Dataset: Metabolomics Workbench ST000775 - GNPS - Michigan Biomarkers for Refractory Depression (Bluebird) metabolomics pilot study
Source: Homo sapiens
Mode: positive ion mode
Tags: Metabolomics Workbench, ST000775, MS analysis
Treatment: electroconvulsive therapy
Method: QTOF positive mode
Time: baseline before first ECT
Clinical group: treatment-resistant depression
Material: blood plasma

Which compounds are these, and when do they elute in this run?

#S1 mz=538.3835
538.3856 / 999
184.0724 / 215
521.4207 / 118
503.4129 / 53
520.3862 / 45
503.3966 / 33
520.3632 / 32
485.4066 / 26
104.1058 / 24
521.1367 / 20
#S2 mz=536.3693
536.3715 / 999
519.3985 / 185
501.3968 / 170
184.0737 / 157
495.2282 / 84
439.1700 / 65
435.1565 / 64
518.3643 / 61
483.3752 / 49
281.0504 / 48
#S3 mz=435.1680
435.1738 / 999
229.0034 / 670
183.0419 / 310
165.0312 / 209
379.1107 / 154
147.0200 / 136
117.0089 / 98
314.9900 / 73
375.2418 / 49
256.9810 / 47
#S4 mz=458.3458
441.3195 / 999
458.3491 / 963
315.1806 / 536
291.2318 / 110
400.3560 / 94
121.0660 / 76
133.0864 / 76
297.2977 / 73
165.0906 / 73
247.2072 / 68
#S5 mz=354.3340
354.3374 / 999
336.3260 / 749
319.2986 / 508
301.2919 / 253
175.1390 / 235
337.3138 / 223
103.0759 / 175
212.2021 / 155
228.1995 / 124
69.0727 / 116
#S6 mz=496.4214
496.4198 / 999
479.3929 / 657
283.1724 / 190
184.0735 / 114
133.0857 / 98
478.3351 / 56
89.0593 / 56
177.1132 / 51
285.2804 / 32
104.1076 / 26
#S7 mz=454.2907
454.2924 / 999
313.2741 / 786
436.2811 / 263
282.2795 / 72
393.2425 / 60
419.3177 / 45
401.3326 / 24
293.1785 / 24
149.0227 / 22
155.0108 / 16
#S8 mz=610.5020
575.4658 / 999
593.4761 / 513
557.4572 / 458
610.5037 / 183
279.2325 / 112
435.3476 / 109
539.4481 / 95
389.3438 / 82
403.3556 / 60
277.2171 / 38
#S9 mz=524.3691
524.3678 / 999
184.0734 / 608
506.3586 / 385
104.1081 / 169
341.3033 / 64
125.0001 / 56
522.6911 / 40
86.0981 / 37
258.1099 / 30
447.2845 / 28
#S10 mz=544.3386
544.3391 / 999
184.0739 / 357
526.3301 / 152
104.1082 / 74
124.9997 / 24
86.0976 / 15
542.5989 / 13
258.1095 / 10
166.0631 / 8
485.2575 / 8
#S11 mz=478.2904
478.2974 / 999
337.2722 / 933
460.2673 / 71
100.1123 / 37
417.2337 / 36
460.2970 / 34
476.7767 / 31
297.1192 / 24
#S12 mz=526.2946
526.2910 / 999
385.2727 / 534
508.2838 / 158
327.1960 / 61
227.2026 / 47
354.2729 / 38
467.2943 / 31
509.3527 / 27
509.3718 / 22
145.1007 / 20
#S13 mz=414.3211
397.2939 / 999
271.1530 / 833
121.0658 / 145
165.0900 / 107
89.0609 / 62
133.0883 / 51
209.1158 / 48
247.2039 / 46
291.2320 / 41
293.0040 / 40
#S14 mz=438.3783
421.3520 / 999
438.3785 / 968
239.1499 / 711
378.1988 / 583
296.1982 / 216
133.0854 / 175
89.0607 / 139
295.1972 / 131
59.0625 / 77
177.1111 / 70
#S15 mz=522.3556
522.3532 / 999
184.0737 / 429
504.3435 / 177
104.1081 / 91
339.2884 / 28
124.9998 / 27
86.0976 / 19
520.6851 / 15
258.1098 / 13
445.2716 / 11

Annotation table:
S1 (538.3835): Lipid: LPC 19:0 (C27H56NO7P, [M+H]+). Eluted at 2.8 min.
Peak formulas, by exact mass: 538.3856 = precursor; 184.0724 = C9H12O4+•
S2 (536.3693): Level 3: LPC 19:1 | C27H54NO7P | [M+H]+. Double-bond position and branching are not determined. Eluted at 2.3 min.
Peak formulas, by exact mass: 536.3715 = precursor; 518.3643 = C27H53NO6P+ (H2O lost); 184.0737 = C5H15NO4P+
S3 (435.1680): Likely formula C19H32O7P2 ([M+H]+, ion C19H33O7P2+). Class: Benzene and substituted derivatives. Eluted at 2.0 min.
Peak formulas, by exact mass: 435.1738 = precursor; 229.0034 = C5H11O6P2+; 165.0312 = C5H10O4P+; 147.0200 = C5H8O3P+
Candidates for C19H32O7P2 [M+H]+, with the chance of each: CC(C)(C)c1ccc(OP2OCC(CO)(COP(O)O)CO2)c(C(C)(C)C)c1 (in silico), p=0.20; none of these, p=0.80
S4 (458.3458): Likely formula C25H44O6 ([M+NH4]+, ion C25H48NO6+). Class: Benzene and substituted derivatives. Estimated probability 0.99. Eluted at 1.6 min.
Peak formulas, by exact mass: 458.3491 = precursor; 441.3195 = C25H45O6+ (NH3 lost); 315.1806 = C16H27O6+; 247.2072 = C17H27O+; 165.0906 = C10H13O2+; 121.0660 = C8H9O+
Candidates for C25H44O6 [M+NH4]+, with the chance of each: CCCCCCC(C)(C)c1ccc(OCCOCCOCCOCCOCCO)cc1, p=0.50; CCCCCCCCCc1ccc(OCCOCCOCCOCCOCCO)cc1, p=0.06; CCC(C)CCC(CC)c1ccc(OCCOCCOCCOCCOCCO)cc1, p=0.04; CCCCCC(C)(CC)c1ccc(OCCOCCOCCOCCOCCO)cc1, p=0.04; none of these, p=0.36
S5 (354.3340): Composition C22H44NO2+; not identified further. Eluted at 2.8 min.
Peak formulas, by exact mass: 354.3374 = precursor; 336.3260 = C22H42NO+ (H2O lost); 319.2986 = C22H39O+ (H2O + NH3 lost); 212.2021 = C13H26NO+; 103.0759 = C5H11O2+
S6 (496.4214): Likely formula C26H54O7 ([M+NH4]+, ion C26H58NO7+). Class: Organooxygen compounds. Estimated probability 0.93. Eluted at 2.7 min.
Peak formulas, by exact mass: 496.4198 = precursor; 479.3929 = C26H55O7+ (NH3 lost)
Candidates for C26H54O7 [M+NH4]+, with the chance of each: 3,6,9,12,15,18-Hexaoxadotriacontan-1-ol, CCCCCCCCCCCCCCOCCOCCOCCOCCOCCOCCO, p=0.30; CCCCCCCCCCCCC(C)OCCOCCOCCOCCOCCOCCO (in silico), p=0.07; none of these, p=0.63
S7 (454.2907): Lipid: LPE 16:0 (C21H44NO7P, [M+H]+). Eluted at 1.7 min.
Peak formulas, by exact mass: 454.2924 = precursor; 436.2811 = C21H43NO6P+ (H2O lost); 393.2425 = C19H38O6P+ (C2H7NO lost); 313.2741 = C19H37O3+; 282.2795 = C18H36NO+
S8 (610.5020): Likely formula C36H64O6 ([M+NH4]+, ion C36H68NO6+). Estimated probability 0.98. Eluted at 1.9 min.
Peak formulas, by exact mass: 610.5037 = precursor; 593.4761 = C36H65O6+ (NH3 lost); 575.4658 = C36H63O5+ (H2O + NH3 lost); 557.4572 = C36H61O4+ (2 H2O + NH3 lost); 539.4481 = C36H59O3+ (H9NO3 lost); 435.3476 = C27H47O4+; 403.3556 = C27H47O2+; 389.3438 = C26H45O2+; 279.2325 = C18H31O2+
S9 (524.3691): Level 3: LPC 18:0 | C26H54NO7P | [M+H]+. The spectrum gives chain length, not branching or attachment site. Eluted at 2.5 min.
Peak formulas, by exact mass: 524.3678 = precursor; 506.3586 = C26H53NO6P+ (H2O lost); 258.1099 = C8H21NO6P+; 184.0734 = C5H15NO4P+; 125.0001 = C2H6O4P+; 104.1081 = C5H14NO+
S10 (544.3386): Fragments are those of a lysophosphatidylcholine. Mass fits LPC 20:4, C28H50NO7P, as [M+H]+. Eluted at 1.4 min.
Peak formulas, by exact mass: 544.3391 = precursor; 526.3301 = C28H49NO6P+ (H2O lost); 184.0739 = C5H15NO4P+; 124.9997 = C2H6O4P+; 104.1082 = C5H14NO+; 86.0976 = C5H12N+
S11 (478.2904): Level 3: LPE 18:2 | C23H44NO7P | [M+H]+. Eluted at 1.4 min.
Peak formulas, by exact mass: 478.2974 = precursor; 337.2722 = C21H37O3+
S12 (526.2946): [M+H]+ of LPE 22:6, C27H44NO7P (rule-based lipid annotation). Double-bond position and branching are not determined. Eluted at 1.3 min.
Peak formulas, by exact mass: 526.2910 = precursor; 508.2838 = C27H43NO6P+ (H2O lost); 467.2943 = C26H44O5P+ (CHNO2 lost); 227.2026 = C14H27O2+
S13 (414.3211): Likely formula C23H40O5 ([M+NH4]+, ion C23H44NO5+). Eluted at 1.6 min.
Peak formulas, by exact mass: 397.2939 = C23H41O5+ (NH3 lost); 271.1530 = C14H23O5+; 121.0658 = C8H9O+
Candidates for C23H40O5 [M+NH4]+, with the chance of each: CCCCCCC(C)(C)c1ccc(OCCOCCOCCOCCO)cc1, p=0.30; none of these, p=0.70
S14 (438.3783): Likely formula C23H48O6 ([M+NH4]+, ion C23H52NO6+). Class: Organooxygen compounds. Eluted at 2.3 min.
Peak formulas, by exact mass: 438.3785 = precursor; 421.3520 = C23H49O6+ (NH3 lost); 239.1499 = C10H23O6+
Candidates for C23H48O6 [M+NH4]+, with the chance of each: 2-[2-[2-[2-(2-tridecoxyethoxy)ethoxy]ethoxy]ethoxy]ethanol, CCCCCCCCCCCCCOCCOCCOCCOCCOCCO, p=0.40; none of these, p=0.60
S15 (522.3556): Fragments are those of a lysophosphatidylcholine. Mass fits LPC 18:1, C26H52NO7P, as [M+H]+. Eluted at 1.9 min.
Peak formulas, by exact mass: 522.3532 = precursor; 504.3435 = C26H51NO6P+ (H2O lost); 339.2884 = C21H39O3+; 184.0737 = C5H15NO4P+; 124.9998 = C2H6O4P+; 104.1081 = C5H14NO+; 86.0976 = C5H12N+
